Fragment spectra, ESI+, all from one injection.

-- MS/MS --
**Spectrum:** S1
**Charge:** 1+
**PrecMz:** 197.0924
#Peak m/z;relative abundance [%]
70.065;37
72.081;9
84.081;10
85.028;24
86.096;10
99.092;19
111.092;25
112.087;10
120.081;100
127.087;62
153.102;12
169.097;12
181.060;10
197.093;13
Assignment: Ion formula C9H13N2O3+; adduct and structure open. This ion alone may not settle the call. Retention time: 0.6 min.
Peaks:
  70.065: C4H8N+ (loss of C5H5NO3)
  72.081: C4H10N+ (loss of C5H3NO3)
  84.081: C5H10N+ (loss of C4H3NO3)
  85.028: C4H5O2+ (loss of C5H8N2O)
  99.092: C5H11N2+ (loss of C4H2O3)
  111.092: C6H11N2+ (loss of C3H2O3)
  120.081: C8H10N+ (loss of CH3NO3)
  127.087: C6H11N2O+ (loss of C3H2O2)
  153.102: C8H13N2O+ (loss of CO2)
  169.097: C8H13N2O2+ (loss of CO)
  181.060: C8H9N2O3+ (loss of CH4)
  197.093: C9H13N2O3+ (precursor)

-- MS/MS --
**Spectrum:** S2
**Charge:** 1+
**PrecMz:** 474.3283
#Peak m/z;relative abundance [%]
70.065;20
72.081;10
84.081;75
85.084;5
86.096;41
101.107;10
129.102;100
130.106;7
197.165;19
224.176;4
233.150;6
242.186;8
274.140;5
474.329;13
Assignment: Ion C22H44N5O6+, likely [M+H]+ of C22H43N5O6; structure open. Retention time: 0.9 min.
Peaks:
  70.065: C4H8N+
  72.081: C4H10N+
  84.081: C5H10N+
  86.096: C5H12N+
  101.107: C5H13N2+
  129.102: C6H13N2O+
  197.165: C11H21N2O+
  224.176: C12H22N3O+
  233.150: C10H21N2O4+
  242.186: C12H24N3O2+
  274.140: C11H20N3O5+
  474.329: C22H44N5O6+ (precursor)

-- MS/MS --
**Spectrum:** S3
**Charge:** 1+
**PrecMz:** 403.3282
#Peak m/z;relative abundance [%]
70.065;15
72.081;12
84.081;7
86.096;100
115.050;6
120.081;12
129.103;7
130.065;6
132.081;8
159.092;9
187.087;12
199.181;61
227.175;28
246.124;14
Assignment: Ion C20H43N4O4+, likely [M+NH4]+ of C20H39N3O4; structure open. Retention time: 2.9 min.
Peaks:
  70.065: C4H8N+
  72.081: C4H10N+
  84.081: C5H10N+
  86.096: C5H12N+
  115.050: C4H7N2O2+
  120.081: C8H10N+
  129.103: C6H13N2O+
  130.065: C9H8N+
  132.081: C9H10N+
  159.092: C10H11N2+
  187.087: C11H11N2O+
  199.181: C11H23N2O+
  227.175: C12H23N2O2+ (loss of C8H20N2O2)

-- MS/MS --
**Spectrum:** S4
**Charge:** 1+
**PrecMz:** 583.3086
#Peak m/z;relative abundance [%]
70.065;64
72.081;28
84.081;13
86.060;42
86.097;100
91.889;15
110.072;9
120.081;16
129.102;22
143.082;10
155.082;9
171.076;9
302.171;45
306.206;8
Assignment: Ion formula C26H43N6O9+; adduct and structure open. Retention time: 3.0 min.
Peaks:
  70.065: C4H8N+
  72.081: C4H10N+
  84.081: C5H10N+
  86.060: C4H8NO+
  86.097: C5H12N+
  110.072: C5H8N3+
  120.081: C8H10N+
  129.102: C6H13N2O+
  143.082: C6H11N2O2+
  155.082: C7H11N2O2+
  171.076: C7H11N2O3+
  302.171: C13H24N3O5+
  306.206: C18H28NO3+

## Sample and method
Organism: Bacteroides cellulosilyticus
Acquired on: Q Exactive
Preparation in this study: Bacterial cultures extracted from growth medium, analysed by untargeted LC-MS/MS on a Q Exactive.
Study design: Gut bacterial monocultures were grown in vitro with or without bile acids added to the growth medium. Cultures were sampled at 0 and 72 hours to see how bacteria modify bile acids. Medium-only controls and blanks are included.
Run details: material: bacterial culture; time: 0 h; treatment: bile acids added; strain: G001318345 | Bacteroides cellulosilyticus DSM 14838
Data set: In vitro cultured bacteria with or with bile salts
